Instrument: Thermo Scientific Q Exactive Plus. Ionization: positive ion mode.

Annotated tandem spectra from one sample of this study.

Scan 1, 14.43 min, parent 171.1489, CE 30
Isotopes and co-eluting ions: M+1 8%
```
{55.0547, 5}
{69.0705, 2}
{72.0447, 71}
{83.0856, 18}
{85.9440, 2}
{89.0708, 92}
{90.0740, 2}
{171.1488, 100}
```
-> Ion C9H19N2O+, likely [M+H]+ of C9H18N2O; structure open.
Possible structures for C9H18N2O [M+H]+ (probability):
  3-Cyclohexyl-1,1-dimethylurea, CN(C)C(=O)NC1CCCCC1, p=0.28
  other, p=0.72

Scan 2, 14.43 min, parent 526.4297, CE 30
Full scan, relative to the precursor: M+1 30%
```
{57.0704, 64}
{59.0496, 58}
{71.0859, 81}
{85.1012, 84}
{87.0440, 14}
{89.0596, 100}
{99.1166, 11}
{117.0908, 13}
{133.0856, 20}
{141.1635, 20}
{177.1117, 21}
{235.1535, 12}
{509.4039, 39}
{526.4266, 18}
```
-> Ion C27H60NO8+, likely [M+NH4]+ of C27H56O8; structure open. Likely class: Organooxygen compounds.
Possible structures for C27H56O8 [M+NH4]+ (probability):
  CCCCCCCCCCOCC(C)OCC(C)OCC(C)OCCOCCOCCOCCO (in silico), p=0.18
  other, p=0.82

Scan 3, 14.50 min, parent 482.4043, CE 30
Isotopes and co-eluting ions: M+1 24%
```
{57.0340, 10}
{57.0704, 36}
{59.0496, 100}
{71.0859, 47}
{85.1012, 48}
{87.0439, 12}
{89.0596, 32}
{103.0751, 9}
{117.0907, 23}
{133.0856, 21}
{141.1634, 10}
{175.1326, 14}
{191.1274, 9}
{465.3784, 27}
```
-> Ion C25H56NO7+, likely [M+NH4]+ of C25H52O7; structure open. Likely class: Organooxygen compounds.
Possible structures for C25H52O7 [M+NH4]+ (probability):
  CCCCCCCCCCOCC(C)OCC(C)OCC(C)OCCOCCOCCO (in silico), p=0.21
  CCCCCCCCCCCCCOCCOCCOCCOCCOCCOCCO, p=0.03
  other, p=0.76

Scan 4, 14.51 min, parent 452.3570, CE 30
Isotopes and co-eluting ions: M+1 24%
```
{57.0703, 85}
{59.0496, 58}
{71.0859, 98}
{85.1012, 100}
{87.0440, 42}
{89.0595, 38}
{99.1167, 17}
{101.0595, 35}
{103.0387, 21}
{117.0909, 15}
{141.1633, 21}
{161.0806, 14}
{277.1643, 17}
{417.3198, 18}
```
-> Ion C23H50NO7+, likely [M+NH4]+ of C23H46O7; structure open.

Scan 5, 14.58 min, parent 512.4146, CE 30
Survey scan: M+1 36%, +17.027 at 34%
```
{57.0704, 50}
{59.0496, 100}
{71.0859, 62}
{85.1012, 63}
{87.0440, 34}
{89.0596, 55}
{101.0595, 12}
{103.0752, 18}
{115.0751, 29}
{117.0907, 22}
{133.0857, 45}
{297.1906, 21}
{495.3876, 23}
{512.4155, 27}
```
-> Ion C26H58NO8+, likely [M+NH4]+ of C26H54O8; structure open. Likely class: Organooxygen compounds.
Possible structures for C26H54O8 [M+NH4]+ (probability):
  CCCCCCCCCCOCC(C)OCC(C)OCCOCCOCCOCCOCCO (in silico), p=0.20
  Dodecylheptaglycol, CCCCCCCCCCCCOCCOCCOCCOCCOCCOCCOCCO, p=0.03
  other, p=0.77

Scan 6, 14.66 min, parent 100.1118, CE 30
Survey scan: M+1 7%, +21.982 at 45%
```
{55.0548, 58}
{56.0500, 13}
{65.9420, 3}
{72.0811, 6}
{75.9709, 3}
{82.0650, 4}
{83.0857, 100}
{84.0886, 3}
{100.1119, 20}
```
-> Ion C6H14N+, likely [M+H]+ of C6H13N; structure open. Likely class: Organonitrogen compounds.
Possible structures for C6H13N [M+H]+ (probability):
  Cyclohexylamine, NC1CCCCC1, p=0.12
  2,2,3,3-tetramethylaziridine, CC1(C)NC1(C)C, p=0.04
  other, p=0.84

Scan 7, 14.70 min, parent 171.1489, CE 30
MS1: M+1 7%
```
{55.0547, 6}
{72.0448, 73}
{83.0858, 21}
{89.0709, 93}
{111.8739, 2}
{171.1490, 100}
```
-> Ion C9H19N2O+, likely [M+H]+ of C9H18N2O; structure open.
Possible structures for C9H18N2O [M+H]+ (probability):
  3-Cyclohexyl-1,1-dimethylurea, CN(C)C(=O)NC1CCCCC1, p=0.28
  other, p=0.72

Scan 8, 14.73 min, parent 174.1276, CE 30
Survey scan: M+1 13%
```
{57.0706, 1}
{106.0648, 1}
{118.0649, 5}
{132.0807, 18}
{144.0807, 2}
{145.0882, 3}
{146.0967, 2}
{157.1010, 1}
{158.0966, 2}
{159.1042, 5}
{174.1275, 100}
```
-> 2,2,4-Trimethyl-1,2-dihydroquinoline, C12H15N, [M+H]+, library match (level 2). SMILES CC1=CC(C)(C)Nc2ccccc21 A positional isomer or stereoisomer could give the same spectrum. (Organoheterocyclic compounds > Quinolines and derivatives)

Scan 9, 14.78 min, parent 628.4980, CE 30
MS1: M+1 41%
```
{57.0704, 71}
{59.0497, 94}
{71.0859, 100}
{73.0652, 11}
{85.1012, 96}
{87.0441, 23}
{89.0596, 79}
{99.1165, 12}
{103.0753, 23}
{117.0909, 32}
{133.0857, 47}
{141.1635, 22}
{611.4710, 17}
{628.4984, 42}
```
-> Ion C32H70NO10+, likely [M+NH4]+ of C32H66O10; structure open. Likely class: Organooxygen compounds.
Possible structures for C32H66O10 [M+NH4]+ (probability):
  CCCCCCCCCCOCC(C)OCC(C)OCC(C)OCC(C)OCCOCCOCCOCCOCCO (in silico), p=0.17
  other, p=0.83

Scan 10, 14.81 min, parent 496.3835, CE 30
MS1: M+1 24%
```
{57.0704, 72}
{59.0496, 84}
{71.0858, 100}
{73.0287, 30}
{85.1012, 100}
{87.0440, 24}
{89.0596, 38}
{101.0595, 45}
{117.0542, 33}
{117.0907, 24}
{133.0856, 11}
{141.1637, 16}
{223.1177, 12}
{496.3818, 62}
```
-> Best ion formula, uncertain: C25H54NO8+.

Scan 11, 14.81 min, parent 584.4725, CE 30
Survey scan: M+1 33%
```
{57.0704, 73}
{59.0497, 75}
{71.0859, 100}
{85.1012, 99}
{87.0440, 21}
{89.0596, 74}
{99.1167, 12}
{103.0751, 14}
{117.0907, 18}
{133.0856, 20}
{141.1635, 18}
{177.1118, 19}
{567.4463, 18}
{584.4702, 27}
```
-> Ion C30H66NO9+, likely [M+NH4]+ of C30H62O9; structure open. Likely class: Organooxygen compounds.
Possible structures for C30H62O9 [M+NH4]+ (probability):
  CCCCCCCCCCOCC(C)OCC(C)OCC(C)OCC(C)OCCOCCOCCOCCO (in silico), p=0.22
  other, p=0.78

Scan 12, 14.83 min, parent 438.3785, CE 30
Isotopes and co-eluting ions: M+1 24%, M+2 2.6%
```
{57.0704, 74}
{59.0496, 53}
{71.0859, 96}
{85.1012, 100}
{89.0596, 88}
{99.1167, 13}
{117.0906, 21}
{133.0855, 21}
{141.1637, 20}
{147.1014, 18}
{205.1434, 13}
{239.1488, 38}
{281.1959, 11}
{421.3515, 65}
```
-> Ion C23H52NO6+, likely [M+NH4]+ of C23H48O6; structure open. Likely class: Organooxygen compounds.
Possible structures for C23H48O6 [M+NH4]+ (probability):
  CCCCCCCCCCOCC(C)OCC(C)OCC(C)OCCOCCO (in silico), p=0.16
  other, p=0.84

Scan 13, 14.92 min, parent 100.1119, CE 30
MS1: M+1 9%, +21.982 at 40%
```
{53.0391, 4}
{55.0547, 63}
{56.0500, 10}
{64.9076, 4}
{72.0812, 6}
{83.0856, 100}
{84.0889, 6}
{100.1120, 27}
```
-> Ion formula C6H14N+; adduct and structure open. Likely class: Organonitrogen compounds.

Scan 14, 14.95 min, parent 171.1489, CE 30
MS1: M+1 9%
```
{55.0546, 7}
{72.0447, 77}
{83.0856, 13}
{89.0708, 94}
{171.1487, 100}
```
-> Ion C9H19N2O+, likely [M+H]+ of C9H18N2O; structure open.
Possible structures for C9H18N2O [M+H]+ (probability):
  3-Cyclohexyl-1,1-dimethylurea, CN(C)C(=O)NC1CCCCC1, p=0.28
  other, p=0.72

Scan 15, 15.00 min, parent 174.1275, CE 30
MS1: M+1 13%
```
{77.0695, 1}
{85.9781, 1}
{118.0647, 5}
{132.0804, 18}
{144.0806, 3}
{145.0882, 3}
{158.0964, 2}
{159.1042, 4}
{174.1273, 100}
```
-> [M+H]+ of 2,2,4-Trimethyl-1,2-dihydroquinoline (C12H15N); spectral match. CC1=CC(C)(C)Nc2ccccc21. Class: Quinolines and derivatives.

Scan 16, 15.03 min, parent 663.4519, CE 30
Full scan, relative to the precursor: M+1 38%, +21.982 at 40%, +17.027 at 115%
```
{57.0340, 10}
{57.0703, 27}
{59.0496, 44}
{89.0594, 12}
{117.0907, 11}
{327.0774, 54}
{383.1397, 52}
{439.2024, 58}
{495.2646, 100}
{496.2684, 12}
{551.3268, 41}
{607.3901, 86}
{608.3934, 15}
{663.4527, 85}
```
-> [M+H]+ of C42H63O4P. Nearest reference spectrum Tris(2,4-di-tert-butylphenyl)phosphate, CC(C)(C)c1ccc(OP(=O)(Oc2ccc(C(C)(C)C)cc2C(C)(C)C)Oc2ccc(C(C)(C)C)cc2C(C)(C)C)c(C(C)(C)C)c1; the fit is partial, so an isomer is as likely. Class: Organic acids and derivatives > Organic phosphoric acids and derivatives.

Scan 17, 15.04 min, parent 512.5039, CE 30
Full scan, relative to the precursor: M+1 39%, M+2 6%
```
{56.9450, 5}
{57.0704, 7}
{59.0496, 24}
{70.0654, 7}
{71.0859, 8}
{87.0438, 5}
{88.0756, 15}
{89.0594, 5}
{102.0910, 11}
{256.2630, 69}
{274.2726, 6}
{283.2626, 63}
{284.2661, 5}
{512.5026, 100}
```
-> Ion formula C32H66NO3+; adduct and structure open.

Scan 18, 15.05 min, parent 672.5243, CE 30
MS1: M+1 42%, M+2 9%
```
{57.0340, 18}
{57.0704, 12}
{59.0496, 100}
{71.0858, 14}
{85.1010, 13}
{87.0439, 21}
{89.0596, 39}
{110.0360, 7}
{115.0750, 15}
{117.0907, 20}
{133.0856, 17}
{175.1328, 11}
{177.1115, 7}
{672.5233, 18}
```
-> Ion C34H74NO11+, likely [M+NH4]+ of C34H70O11; structure open. Likely class: Organooxygen compounds.
Possible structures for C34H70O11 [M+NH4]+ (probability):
  CCCCCCCCCCOCC(C)OCC(C)OCC(C)OCC(C)OCCOCCOCCOCCOCCOCCO (in silico), p=0.18
  other, p=0.82

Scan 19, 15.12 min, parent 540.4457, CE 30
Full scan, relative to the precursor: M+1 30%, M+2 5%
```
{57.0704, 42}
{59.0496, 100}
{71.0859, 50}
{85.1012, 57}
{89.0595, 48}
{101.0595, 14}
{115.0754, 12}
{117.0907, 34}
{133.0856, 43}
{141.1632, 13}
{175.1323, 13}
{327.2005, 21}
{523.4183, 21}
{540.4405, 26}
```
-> Ion C28H62NO8+, likely [M+NH4]+ of C28H58O8; structure open. Likely class: Organooxygen compounds.
Possible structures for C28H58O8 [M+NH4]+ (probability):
  CCCCCCCCCCOCC(C)OCC(C)OCC(C)OCC(C)OCCOCCOCCO (in silico), p=0.22
  other, p=0.78

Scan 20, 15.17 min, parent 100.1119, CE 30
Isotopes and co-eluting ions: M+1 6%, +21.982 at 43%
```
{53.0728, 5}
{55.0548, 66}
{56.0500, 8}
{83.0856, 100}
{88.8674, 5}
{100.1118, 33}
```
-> Ion formula C6H14N+; adduct and structure open.

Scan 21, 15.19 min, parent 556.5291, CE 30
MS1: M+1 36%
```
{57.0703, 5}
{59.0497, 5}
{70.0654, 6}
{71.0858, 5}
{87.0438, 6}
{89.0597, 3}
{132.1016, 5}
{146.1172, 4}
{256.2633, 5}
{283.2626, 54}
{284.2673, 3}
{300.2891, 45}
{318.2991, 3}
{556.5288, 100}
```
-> Best ion formula, uncertain: C34H70NO4+.

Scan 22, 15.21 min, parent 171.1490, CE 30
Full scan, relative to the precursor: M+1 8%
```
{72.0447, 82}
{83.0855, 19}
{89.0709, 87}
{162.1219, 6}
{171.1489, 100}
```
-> Ion C9H19N2O+, likely [M+H]+ of C9H18N2O; structure open.
Possible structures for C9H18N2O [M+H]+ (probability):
  3-Cyclohexyl-1,1-dimethylurea, CN(C)C(=O)NC1CCCCC1, p=0.28
  other, p=0.72

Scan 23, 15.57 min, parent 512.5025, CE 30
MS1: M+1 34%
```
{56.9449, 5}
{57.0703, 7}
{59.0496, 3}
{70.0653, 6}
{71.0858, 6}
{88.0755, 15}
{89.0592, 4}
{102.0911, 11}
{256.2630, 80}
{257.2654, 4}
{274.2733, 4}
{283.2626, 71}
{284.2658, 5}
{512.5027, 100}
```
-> Ion formula C32H66NO3+; adduct and structure open.

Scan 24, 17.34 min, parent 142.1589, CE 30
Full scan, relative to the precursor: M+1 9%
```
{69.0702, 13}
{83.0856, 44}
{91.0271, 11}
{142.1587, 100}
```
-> Ion formula C9H20N+; adduct and structure open. Likely class: Organonitrogen compounds.

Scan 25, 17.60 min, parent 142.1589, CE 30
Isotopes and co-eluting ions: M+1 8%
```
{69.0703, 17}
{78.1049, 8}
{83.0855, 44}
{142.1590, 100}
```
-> Ion formula C9H20N+; adduct and structure open.

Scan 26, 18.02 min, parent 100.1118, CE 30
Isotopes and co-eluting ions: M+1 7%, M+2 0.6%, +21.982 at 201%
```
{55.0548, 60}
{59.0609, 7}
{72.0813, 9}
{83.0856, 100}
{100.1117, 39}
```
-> Ion formula C6H14N+; adduct and structure open. Likely class: Organonitrogen compounds.

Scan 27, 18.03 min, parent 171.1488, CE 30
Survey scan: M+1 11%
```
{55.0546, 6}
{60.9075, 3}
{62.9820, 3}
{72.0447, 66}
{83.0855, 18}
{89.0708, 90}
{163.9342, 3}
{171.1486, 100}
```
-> Ion C9H19N2O+, likely [M+H]+ of C9H18N2O; structure open.
Possible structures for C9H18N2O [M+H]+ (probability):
  3-Cyclohexyl-1,1-dimethylurea, CN(C)C(=O)NC1CCCCC1, p=0.28
  other, p=0.72

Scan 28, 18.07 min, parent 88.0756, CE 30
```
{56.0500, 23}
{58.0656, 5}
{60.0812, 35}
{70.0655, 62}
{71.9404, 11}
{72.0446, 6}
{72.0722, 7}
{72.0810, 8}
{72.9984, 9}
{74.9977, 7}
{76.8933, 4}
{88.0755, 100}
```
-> Ion C4H10NO+, likely [M+H]+ of C4H9NO; structure open.
Possible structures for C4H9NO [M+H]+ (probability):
  2-(1-Aziridinyl)ethanol, OCCN1CC1, p=0.18
  butanal oxime, CCCC=NO, p=0.03
  N-propylformamide, CCCNC=O, p=0.03
  other, p=0.76

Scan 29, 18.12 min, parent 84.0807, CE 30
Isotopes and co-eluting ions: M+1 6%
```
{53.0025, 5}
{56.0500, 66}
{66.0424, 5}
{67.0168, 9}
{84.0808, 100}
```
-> Ion formula C5H10N+; adduct and structure open.
Possible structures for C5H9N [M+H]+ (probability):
  Pentanenitrile, CCCCC#N, p=0.08
  2-Methylbutyronitrile, CCC(C)C#N, p=0.04
  1-methyl-1-azaspiro[2.2]pentane, CN1CC12CC2, p=0.03
  other, p=0.85

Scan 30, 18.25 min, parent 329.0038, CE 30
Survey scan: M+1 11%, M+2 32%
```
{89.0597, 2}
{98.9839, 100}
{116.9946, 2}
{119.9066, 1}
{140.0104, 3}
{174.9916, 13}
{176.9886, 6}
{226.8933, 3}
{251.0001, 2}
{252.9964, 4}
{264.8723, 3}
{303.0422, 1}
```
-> Ion C10H14KN2O4S2+, likely [M+K]+ of C10H14N2O4S2; structure open. Likely class: Benzene and substituted derivatives.

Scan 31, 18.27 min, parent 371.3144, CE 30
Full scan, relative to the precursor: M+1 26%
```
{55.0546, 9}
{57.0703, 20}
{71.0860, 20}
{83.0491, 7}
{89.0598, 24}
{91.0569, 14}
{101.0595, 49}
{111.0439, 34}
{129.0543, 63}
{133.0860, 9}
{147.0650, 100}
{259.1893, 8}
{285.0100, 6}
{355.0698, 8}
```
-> Tentative: Di(2-ethylhexyl) adipate (C22H42O4, [M+H]+), CCCCC(CC)COC(=O)CCCCC(=O)OCC(CC)CCCC, or a close isomer. Belongs to Lipids and lipid-like molecules > Fatty Acyls.

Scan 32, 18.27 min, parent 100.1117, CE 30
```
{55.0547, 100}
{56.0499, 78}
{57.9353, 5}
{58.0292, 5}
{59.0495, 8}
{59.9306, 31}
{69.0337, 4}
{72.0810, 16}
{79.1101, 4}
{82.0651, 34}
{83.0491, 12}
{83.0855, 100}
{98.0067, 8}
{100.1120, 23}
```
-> Ion C6H14N+, likely [M+H]+ of C6H13N; structure open.
Possible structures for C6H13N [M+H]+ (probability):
  Cyclohexylamine, NC1CCCCC1, p=0.29
  other, p=0.71

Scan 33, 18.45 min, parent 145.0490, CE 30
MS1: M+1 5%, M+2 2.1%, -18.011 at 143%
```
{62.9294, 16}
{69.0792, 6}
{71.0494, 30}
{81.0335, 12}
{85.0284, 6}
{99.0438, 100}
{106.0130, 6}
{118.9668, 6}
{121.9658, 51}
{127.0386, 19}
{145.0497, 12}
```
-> Ion formula C6H9O4+; adduct and structure open.
